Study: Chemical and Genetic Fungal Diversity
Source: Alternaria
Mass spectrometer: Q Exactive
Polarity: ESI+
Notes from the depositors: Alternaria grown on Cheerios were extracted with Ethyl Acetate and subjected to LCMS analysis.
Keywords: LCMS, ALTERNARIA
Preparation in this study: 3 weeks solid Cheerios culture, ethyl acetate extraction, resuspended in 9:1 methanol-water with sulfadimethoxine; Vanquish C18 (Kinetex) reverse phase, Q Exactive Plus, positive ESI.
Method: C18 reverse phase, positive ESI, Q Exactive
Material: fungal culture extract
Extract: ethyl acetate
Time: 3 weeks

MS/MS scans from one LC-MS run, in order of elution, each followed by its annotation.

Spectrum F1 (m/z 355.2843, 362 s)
BIG PEAKS, above 30% of base peak: 67.054 [C5H7+]; 69.070 [C5H9+]; 81.070 [C6H9+]; 83.086 [C6H11+]; 95.086 [C7H11+]; 109.101 [C8H13+]; 121.101 [C9H13+]; 123.117 [C9H15+]; 161.132 [C12H17+]; 245.226 [C18H29+]; 263.237 [C18H31O+ loss of C3H8O3]; 337.274 [C21H37O3+ loss of H2O]. MID-SIZE PEAKS, 10-30%: 55.055 [C4H7+]; 57.070 [C4H9+]; 71.086 [C5H11+]; 91.054 [C7H7+]; 93.070 [C7H9+]; 97.065 [C6H9O+]; 97.101 [C7H13+]; 107.086 [C8H11+]; 111.117 [C8H15+]; 119.086 [C9H11+]; 133.101 [C10H13+]; 135.117 [C10H15+]; 137.133 [C10H17+]; 147.117 [C11H15+]; 149.133 [C11H17+]; 151.148 [C11H19+]; 163.148 [C12H19+]; 165.164 [C12H21+]; 175.148 [C13H19+]; 189.164 [C14H21+]; 246.230; 264.240; 355.285 [C21H39O4+ (precursor)]. SMALL PEAKS, below 10%: 338.277.
What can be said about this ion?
Ion formula C21H39O4+; adduct and structure open.

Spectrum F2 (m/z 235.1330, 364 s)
BIG PEAKS, above 30% of base peak: 235.133 [C14H19O3+ (precursor)]. MID-SIZE PEAKS, 10-30%: 157.101 [C12H13+ loss of C2H6O3]; 159.117 [C12H15+ loss of C2H4O3]; 175.112 [C12H15O+ loss of C2H4O2]; 189.128 [C13H17O+ loss of CH2O2]. SMALL PEAKS, below 10%: 83.013 [C4H3O2+]; 83.049 [C5H7O+]; 95.086 [C7H11+]; 105.070 [C8H9+]; 117.070 [C9H9+]; 119.086 [C9H11+]; 123.080 [C8H11O+]; 129.070 [C10H9+]; 131.086 [C10H11+]; 133.101 [C10H13+]; 139.039 [C7H7O3+ loss of C7H12]; 142.078 [C11H10+•]; 144.093 [C11H12+•]; 147.081 [C10H11O+ loss of C4H8O2]; 147.117 [C11H15+ loss of C3H4O3]; 151.075 [C9H11O2+ loss of C5H8O]; 151.112 [C10H15O+ loss of C4H4O2]; 160.088 [C11H12O+•]; 161.096 [C11H13O+ loss of C3H6O2]; 174.104 [C12H14O+•]; 175.076 [C11H11O2+ loss of C3H8O]; 176.119 [C12H16O+•]; 179.107 [C11H15O2+ loss of C3H4O]; 185.096 [C13H13O+ loss of CH6O2]; 191.143 [C13H19O+ loss of CO2]; 193.122 [C12H17O2+ loss of C2H2O]; 202.099 [C13H14O2+•]; 203.107 [C13H15O2+ loss of CH4O]; 207.138 [C13H19O2+ loss of CO]; 217.086; 217.122 [C14H17O2+ loss of H2O].
What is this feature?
Ion formula C14H19O3+; adduct and structure open. Likely class: Pyrans.

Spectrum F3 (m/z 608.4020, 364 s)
BIG PEAKS, above 30% of base peak: 114.055 [C5H8NO2+]; 157.097 [C7H13N2O2+]; 194.118 [C11H16NO2+]; 453.307 [C23H41N4O5+]; 481.302 [C24H41N4O6+]; 608.402 [C31H54N5O7+ (precursor)]. MID-SIZE PEAKS, 10-30%: 58.065 [C3H8N+]; 86.060 [C4H8NO+]; 100.112 [C6H14N+]; 175.108 [C7H15N2O3+]; 199.133 [C11H19O3+]; 212.128 [C11H18NO3+]; 213.160 [C11H21N2O2+]; 271.165 [C13H23N2O4+]; 340.223 [C17H30N3O4+]; 368.254 [C19H34N3O4+]; 454.310; 482.305. SMALL PEAKS, below 10%: 69.070; 70.065 [C4H8N+]; 126.128; 166.123 [C10H16NO+]; 182.118 [C10H16NO2+]; 184.133; 186.112 [C9H16NO3+]; 195.121; 224.165 [C13H22NO2+]; 255.170 [C13H23N2O3+]; 279.207; 283.165 [C14H23N2O4+]; 396.248.
Annotation?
Ion C31H54N5O7+, likely [M+H]+ of C31H53N5O7; structure open.
Ranked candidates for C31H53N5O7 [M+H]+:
  CCC(C)C1NC(=O)C2CCCN2C(=O)C(C(C)CC)OC(=O)CCNC(=O)C(C)N(C)C(=O)C(C(C)CC)N(C)C1=O, p=7%
  CCC(C)C1N=C(O)C2CCCN2C(=O)C(CC(C)C)OC(=O)CCN=C(O)C(C)N(C)C(=O)C(C(C)CC)N(C)C1=O, p=6%
  none of these, p=87%

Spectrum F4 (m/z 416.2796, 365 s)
BIG PEAKS, above 30% of base peak: 200.092 [C9H14NO4+]; 253.195; 271.206; 398.269 [C25H36NO3+ loss of H2O]. MID-SIZE PEAKS, 10-30%: 69.070 [C5H9+]; 119.086 [C9H11+]; 121.101 [C9H13+]; 147.117 [C11H15+]; 156.102 [C8H14NO2+]; 157.101 [C12H13+]; 161.132 [C12H17+]; 254.198; 272.209; 326.211 [C21H28NO2+ loss of C4H10O2]; 344.222 [C21H30NO3+ loss of C4H8O]; 380.259 [C25H34NO2+ loss of 2 H2O]; 399.272; 416.278 [C25H38NO4+ (precursor)]. SMALL PEAKS, below 10%: 105.070 [C8H9+]; 107.086 [C8H11+]; 109.101 [C8H13+]; 120.089; 125.096; 133.101 [C10H13+]; 145.101 [C11H13+]; 159.117 [C12H15+]; 163.148 [C12H19+]; 168.102 [C9H14NO2+]; 171.117 [C13H15+]; 175.112 [C12H15O+]; 182.117 [C10H16NO2+]; 201.095; 243.174 [C17H23O+]; 261.185 [C17H25O2+]; 302.211 [C19H28NO2+]; 374.268 [C23H36NO3+ loss of C2H2O].
Best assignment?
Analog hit: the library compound | CCC(C)c1c(O)c(C(=O)C2C3C(C)CC(C)CC3C=CC2C2(C)OC2C)c(O)n1C | [M+H]+ | delta -14.0157 | -CH2. That gives C25H37NO4 ([M+H]+). The link is tentative.

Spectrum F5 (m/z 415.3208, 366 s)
BIG PEAKS, above 30% of base peak: 253.195 [C19H25+]; 271.206 [C19H27O+]. MID-SIZE PEAKS, 10-30%: 69.070; 119.086 [C9H11+]; 121.101 [C9H13+]; 125.096; 147.117 [C11H15+]; 157.101 [C12H13+]; 159.117 [C12H15+]; 200.092; 272.209; 398.269; 415.321 [C27H43O3+ (precursor)]. SMALL PEAKS, below 10%: 81.070 [C6H9+]; 95.085 [C7H11+]; 97.065; 107.086 [C8H11+]; 109.101 [C8H13+]; 115.075; 133.101 [C10H13+]; 145.101 [C11H13+]; 156.102; 161.133 [C12H17+]; 171.117 [C13H15+]; 173.133 [C13H17+]; 175.112 [C12H15O+]; 197.133 [C15H17+]; 254.198; 326.212; 344.222; 380.259.
Best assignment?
[M+H]+ of C27H42O3. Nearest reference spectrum diosgenin, C1CC2C(CC=C3CC(O)CCC32C)C2CC3OC4(CCC(C)CO4)C(C)C3C12C; the fit is partial, so an isomer is as likely. Compound class: Prenol lipids.

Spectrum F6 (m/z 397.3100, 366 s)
BIG PEAKS, above 30% of base peak: 253.195 [C19H25+]; 397.310 [C27H41O2+ (precursor)]. MID-SIZE PEAKS, 10-30%: 69.070 [C5H9+]; 109.101 [C8H13+]; 147.117 [C11H15+]; 157.101 [C12H13+]; 159.117 [C12H15+]; 161.132 [C12H17+]; 215.179 [C16H23+]; 254.199; 283.242 [C21H31+]; 379.299 [C27H39O+ loss of H2O]. SMALL PEAKS, below 10%: 81.070 [C6H9+]; 93.070; 95.086 [C7H11+]; 97.065 [C6H9O+]; 99.080 [C6H11O+]; 105.070 [C8H9+]; 107.086 [C8H11+]; 115.075 [C6H11O2+]; 119.086; 121.101 [C9H13+]; 125.096 [C8H13O+]; 131.086; 133.101 [C10H13+]; 135.117 [C10H15+]; 143.086 [C11H11+]; 145.101 [C11H13+]; 149.132 [C11H17+]; 171.117 [C13H15+]; 173.133 [C13H17+]; 175.148 [C13H19+]; 181.122 [C11H17O2+]; 197.132; 213.164 [C16H21+]; 271.206 [C19H27O+].
Annotation?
Ion formula C27H41O2+; adduct and structure open.

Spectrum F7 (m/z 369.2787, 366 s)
BIG PEAKS, above 30% of base peak: 93.070 [C7H9+]; 95.086 [C7H11+]; 369.279 [C25H37O2+ (precursor)]. MID-SIZE PEAKS, 10-30%: 81.070 [C6H9+]; 105.070 [C8H9+]; 107.086 [C8H11+]; 109.101 [C8H13+]; 119.086 [C9H11+]; 121.101 [C9H13+]; 123.117 [C9H15+]; 133.101 [C10H13+]; 135.117 [C10H15+]; 137.096 [C9H13O+]; 145.101 [C11H13+]; 147.117 [C11H15+]; 159.117 [C12H15+]; 161.132 [C12H17+]; 173.133 [C13H17+]; 187.148 [C14H19+]; 201.164 [C15H21+]; 351.268 [C25H35O+ loss of H2O]. SMALL PEAKS, below 10%: 67.054 [C5H7+]; 69.070 [C5H9+]; 149.096 [C10H13O+]; 149.133 [C11H17+]; 153.091 [C9H13O2+]; 157.101 [C12H13+]; 163.112 [C11H15O+]; 163.148 [C12H19+]; 171.117 [C13H15+]; 175.148 [C13H19+]; 185.132 [C14H17+]; 199.148 [C15H19+]; 215.179 [C16H23+]; 293.226 [C22H29+ loss of C3H8O2]; 321.257 [C24H33+ loss of CH4O2].
What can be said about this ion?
Ion formula C25H37O2+; adduct and structure open.

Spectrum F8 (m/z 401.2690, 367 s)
BIG PEAKS, above 30% of base peak: 81.070 [C6H9+]; 93.070 [C7H9+]; 95.086 [C7H11+]; 105.070 [C8H9+]; 107.086 [C8H11+]; 109.101 [C8H13+]; 119.086 [C9H11+]; 121.101 [C9H13+]; 123.080 [C8H11O+]; 133.101 [C10H13+]; 135.117 [C10H15+]; 145.101 [C11H13+]; 147.117 [C11H15+]; 159.117 [C12H15+]; 201.164 [C15H21+]; 365.247 [C25H33O2+ loss of 2 H2O]; 383.258 [C25H35O3+ loss of H2O]; 401.269 [C25H37O4+ (precursor)]. MID-SIZE PEAKS, 10-30%: 67.054 [C5H7+]; 69.070 [C5H9+]; 83.049 [C5H7O+]; 123.117 [C9H15+]; 131.086 [C10H11+]; 149.096 [C10H13O+]; 151.075 [C9H11O2+]; 157.101 [C12H13+]; 161.132 [C12H17+]; 171.117 [C13H15+]; 173.132 [C13H17+]; 175.112 [C12H15O+]; 177.091 [C11H13O2+]; 185.133 [C14H17+]; 187.148 [C14H19+]; 189.164 [C14H21+]; 199.148 [C15H19+]; 213.164 [C16H21+].
Annotation?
Ion formula C25H37O4+; adduct and structure open.

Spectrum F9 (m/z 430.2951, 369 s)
BIG PEAKS, above 30% of base peak: 170.118 [C9H16NO2+]; 214.107 [C10H16NO4+]; 412.285 [C26H38NO3+ loss of H2O]. MID-SIZE PEAKS, 10-30%: 161.133 [C12H17+]; 182.118 [C10H16NO2+]; 253.195; 271.206; 340.227 [C22H30NO2+ loss of C4H10O2]; 358.238 [C22H32NO3+ loss of C4H8O]; 394.274 [C26H36NO2+ loss of 2 H2O]; 413.288; 430.295 [C26H40NO4+ (precursor)]. SMALL PEAKS, below 10%: 95.086 [C7H11+]; 105.070 [C8H9+]; 107.086 [C8H11+]; 109.101 [C8H13+]; 119.086 [C9H11+]; 121.101 [C9H13+]; 145.101 [C11H13+]; 147.117 [C11H15+]; 157.101; 159.117 [C12H15+]; 163.148 [C12H19+]; 171.117 [C13H15+]; 196.097 [C10H14NO3+]; 196.133 [C11H18NO2+]; 213.164 [C16H21+]; 215.111; 217.195 [C16H25+]; 225.164 [C17H21+]; 261.185 [C17H25O2+]; 272.209; 316.227 [C20H30NO2+]; 355.214; 384.291 [C25H38NO2+ loss of CH2O2]; 388.285 [C24H38NO3+ loss of C2H2O].
What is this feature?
[M+H]+ of C26H39NO4; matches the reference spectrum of CCC(C)c1c(O)c(C(=O)C2C3C(C)CC(C)CC3C=CC2C2(C)OC2C)c(O)n1C. No standard was run, so an isomer is possible.

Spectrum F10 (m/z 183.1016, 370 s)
BIG PEAKS, above 30% of base peak: 183.102 [C10H15O3+ (precursor)]. MID-SIZE PEAKS, 10-30%: 113.964; 123.044 [C7H7O2+ loss of C3H8O]; 125.060 [C7H9O2+ loss of C3H6O]; 139.075 [C8H11O2+ loss of C2H4O]; 165.091 [C10H13O2+ loss of H2O]; 167.070 [C9H11O3+ loss of CH4]. SMALL PEAKS, below 10%: 55.055 [C4H7+]; 67.054 [C5H7+]; 81.070 [C6H9+]; 83.049 [C5H7O+]; 85.028 [C4H5O2+ loss of C6H10O]; 93.070 [C7H9+ loss of C3H6O3]; 95.049 [C6H7O+ loss of C4H8O2]; 95.085 [C7H11+ loss of C3H4O3]; 97.065 [C6H9O+ loss of C4H6O2]; 99.044 [C5H7O2+ loss of C5H8O]; 100.076; 109.101 [C8H13+ loss of C2H2O3]; 111.044 [C6H7O2+ loss of C4H8O]; 113.023 [C5H5O3+ loss of C5H10]; 119.086 [C9H11+ loss of CH2O2 + H2O]; 121.065 [C8H9O+ loss of C2H6O2]; 123.080 [C8H11O+ loss of C2H4O2]; 131.974; 137.096 [C9H13O+ loss of CH2O2]; 141.055 [C7H9O3+ loss of C3H6]; 141.959; 142.050; 142.086; 143.034; 147.080 [C10H11O+ loss of 2 H2O]; 154.990; 157.086 [C8H13O3+ loss of C2H2]; 159.969; 166.085.
Annotation?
Ion C10H15O3+, likely [M+H]+ of C10H14O3; structure open.

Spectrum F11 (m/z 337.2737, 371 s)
BIG PEAKS, above 30% of base peak: 67.054 [C5H7+]; 69.070 [C5H9+]; 81.070 [C6H9+]; 83.086 [C6H11+]; 95.086 [C7H11+]; 109.101 [C8H13+]. MID-SIZE PEAKS, 10-30%: 55.055 [C4H7+]; 57.034 [C3H5O+]; 79.054 [C6H7+]; 91.054 [C7H7+]; 93.070 [C7H9+]; 97.101 [C7H13+]; 105.070 [C8H9+]; 107.086 [C8H11+]; 119.086 [C9H11+]; 121.101 [C9H13+]; 123.117 [C9H15+]; 133.101 [C10H13+]; 135.117 [C10H15+]; 147.117 [C11H15+]; 161.133 [C12H17+]. SMALL PEAKS, below 10%: 57.070 [C4H9+]; 71.086 [C5H11+]; 85.065; 96.089; 97.065 [C6H9O+]; 111.080 [C7H11O+]; 111.117 [C8H15+]; 137.133 [C10H17+]; 149.133 [C11H17+]; 163.148 [C12H19+]; 175.148 [C13H19+]; 240.972; 245.232; 261.192; 263.244.
What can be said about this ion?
Ion formula C21H37O3+; adduct and structure open.

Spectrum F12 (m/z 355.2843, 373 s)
BIG PEAKS, above 30% of base peak: 67.054 [C5H7+]; 69.070 [C5H9+]; 81.070 [C6H9+]; 83.086 [C6H11+]; 95.086 [C7H11+]; 97.101 [C7H13+]; 109.101 [C8H13+]; 121.101 [C9H13+]; 123.117 [C9H15+]; 135.117 [C10H15+]; 245.227 [C18H29+]; 263.237 [C18H31O+ loss of C3H8O3]; 337.274 [C21H37O3+ loss of H2O]. MID-SIZE PEAKS, 10-30%: 55.055 [C4H7+]; 57.070 [C4H9+]; 71.086 [C5H11+]; 79.054 [C6H7+]; 91.054 [C7H7+]; 93.070 [C7H9+]; 97.065 [C6H9O+]; 105.070 [C8H9+]; 107.086 [C8H11+]; 111.117 [C8H15+]; 119.086 [C9H11+]; 133.101 [C10H13+]; 137.133 [C10H17+]; 147.117 [C11H15+]; 149.133 [C11H17+]; 151.148 [C11H19+]; 161.133 [C12H17+]; 163.148 [C12H19+]; 165.164 [C12H21+]; 175.148 [C13H19+]; 189.164 [C14H21+]; 264.241; 355.289.
Best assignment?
Ion formula C21H39O4+; adduct and structure open.

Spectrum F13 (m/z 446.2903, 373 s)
BIG PEAKS, above 30% of base peak: 81.070 [C6H9+]; 95.086 [C7H11+]; 107.086 [C8H11+]; 109.101 [C8H13+]; 121.101 [C9H13+]; 135.117 [C10H15+]; 140.034 [C6H6NO3+]; 140.071 [C7H10NO2+]; 161.133 [C12H17+]; 168.102 [C9H14NO2+]; 194.118 [C11H16NO2+]; 212.092 [C10H14NO4+]; 217.159 [C15H21O+]; 243.175 [C17H23O+]; 328.227 [C21H30NO2+]; 338.212; 356.222 [C22H30NO3+ loss of C4H10O2]; 367.263 [C25H35O2+ loss of CH5NO3]; 368.266; 385.274 [C25H37O3+ loss of CH3NO2]; 392.258 [C26H34NO2+ loss of 3 H2O]; 410.270 [C26H36NO3+ loss of 2 H2O]; 428.281 [C26H38NO4+ loss of H2O]. MID-SIZE PEAKS, 10-30%: 105.070 [C8H9+]; 114.055 [C5H8NO2+]; 119.086 [C9H11+]; 147.117 [C11H15+]; 187.148 [C14H19+]; 194.081 [C10H12NO3+]; 214.108 [C10H16NO4+]; 225.164 [C17H21+]; 349.253 [C25H33O+ loss of CH7NO4]; 350.256; 382.275 [C25H36NO2+ loss of CH2O2 + H2O]; 386.277; 446.292 [C26H40NO5+ (precursor)].
Annotation?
Ion formula C26H40NO5+; adduct and structure open.

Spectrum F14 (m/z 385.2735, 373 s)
BIG PEAKS, above 30% of base peak: 367.263 [C25H35O2+ loss of H2O]; 385.274 [C25H37O3+ (precursor)]. MID-SIZE PEAKS, 10-30%: 81.070 [C6H9+]; 95.086 [C7H11+]; 107.086 [C8H11+]; 109.101 [C8H13+]; 135.117 [C10H15+]; 149.133 [C11H17+]; 185.133 [C14H17+]; 213.128 [C15H17O+]; 231.138 [C15H19O2+]; 321.258 [C24H33+ loss of CH2O2 + H2O]; 339.268 [C24H35O+ loss of CH2O2]; 349.253 [C25H33O+ loss of 2 H2O]. SMALL PEAKS, below 10%: 93.070 [C7H9+]; 105.070 [C8H9+]; 119.086 [C9H11+]; 121.101 [C9H13+]; 123.117 [C9H15+]; 133.101 [C10H13+]; 145.101 [C11H13+]; 147.117 [C11H15+]; 157.101 [C12H13+]; 159.117 [C12H15+]; 161.132 [C12H17+]; 163.148 [C12H19+]; 171.117 [C13H15+]; 173.133 [C13H17+]; 175.148 [C13H19+]; 189.164 [C14H21+]; 201.128 [C14H17O+]; 201.164 [C15H21+]; 203.180 [C15H23+]; 215.179 [C16H23+]; 337.253 [C24H33O+ loss of CH4O2]; 368.266.
Which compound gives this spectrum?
Ion formula C25H37O3+; adduct and structure open.

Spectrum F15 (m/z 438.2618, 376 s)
BIG PEAKS, above 30% of base peak: 438.261 [C25H37NNaO4+ (precursor)]. MID-SIZE PEAKS, 10-30%: 222.074 [C9H13NNaO4+]. SMALL PEAKS, below 10%: 81.070 [C6H9+]; 95.086 [C7H11+]; 223.077; 236.089 [C10H15NNaO4+]; 257.188 [C16H26NaO+]; 303.120; 366.204 [C21H29NNaO3+ loss of C4H8O]; 420.251 [C25H35NNaO3+ loss of H2O]; 421.255.
Annotation?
Ion C25H37NNaO4+, likely [M+Na]+ of C25H37NO4; structure open.
Ranked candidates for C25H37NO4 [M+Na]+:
  CC=C(C)C1C=CC2CC(C)CC(C)C2C1C(O)=C1C(=O)NC(CC(C)(C)O)C1=O, p=34%
  CC1CC(C)C2C(C=CC(C3(C)OC3C)C2C(=O)C2=C(O)C(C(C)C)N(C)C2=O)C1, p=12%
  none of these, p=54%

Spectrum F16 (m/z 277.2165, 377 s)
BIG PEAKS, above 30% of base peak: 93.070 [C7H9+]; 107.086 [C8H11+]; 121.101 [C9H13+]; 135.117 [C10H15+]; 277.217 [C18H29O2+ (precursor)]. MID-SIZE PEAKS, 10-30%: 67.054 [C5H7+]; 69.070 [C5H9+]; 70.065; 79.054 [C6H7+]; 81.070 [C6H9+]; 95.086 [C7H11+]; 105.070 [C8H9+]; 109.101 [C8H13+]; 119.086 [C9H11+]; 123.117 [C9H15+]; 133.101 [C10H13+]; 147.117 [C11H15+]; 149.133 [C11H17+]; 161.133 [C12H17+]; 163.148 [C12H19+]; 193.065; 217.122; 217.195; 241.195 [C18H25+ loss of 2 H2O]; 259.206 [C18H27O+ loss of H2O]. SMALL PEAKS, below 10%: 55.055 [C4H7+]; 83.086 [C6H11+]; 91.054 [C7H7+]; 121.065; 145.101 [C11H13+]; 159.117 [C12H15+]; 171.117; 189.128; 207.138; 221.153 [C14H21O2+ loss of C4H8]; 235.169 [C15H23O2+ loss of C3H6].
What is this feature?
FA 18:3;O, C18H30O3, [M+H-H2O]+ (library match).

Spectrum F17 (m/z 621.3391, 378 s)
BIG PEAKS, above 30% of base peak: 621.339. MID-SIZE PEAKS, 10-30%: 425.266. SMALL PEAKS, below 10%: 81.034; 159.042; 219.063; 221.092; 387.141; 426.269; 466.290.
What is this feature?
Unassigned.

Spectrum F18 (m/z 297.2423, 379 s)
BIG PEAKS, above 30% of base peak: 67.054 [C5H7+]; 81.070 [C6H9+]; 95.086 [C7H11+]; 109.101 [C8H13+]; 279.232 [C18H31O2+ loss of H2O]. MID-SIZE PEAKS, 10-30%: 69.070 [C5H9+]; 83.086 [C6H11+]; 93.070 [C7H9+]; 97.101 [C7H13+]; 99.080 [C6H11O+]; 107.086 [C8H11+]; 113.096 [C7H13O+]; 121.101 [C9H13+]; 123.117 [C9H15+]; 135.117 [C10H15+]; 137.133 [C10H17+]; 147.117 [C11H15+]; 149.133 [C11H17+]; 256.263; 261.222 [C18H29O+ loss of 2 H2O]. SMALL PEAKS, below 10%: 55.055 [C4H7+]; 57.070 [C4H9+]; 71.049 [C4H7O+]; 71.086 [C5H11+]; 85.065 [C5H9O+]; 105.070 [C8H9+]; 119.086 [C9H11+]; 133.101 [C10H13+]; 145.101 [C11H13+]; 159.117 [C12H15+]; 161.132 [C12H17+]; 163.148 [C12H19+]; 173.132; 219.211 [C16H27+ loss of C2H6O3]; 243.211 [C18H27+ loss of 3 H2O]; 280.236.
What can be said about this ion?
Ion formula C18H33O3+; adduct and structure open.
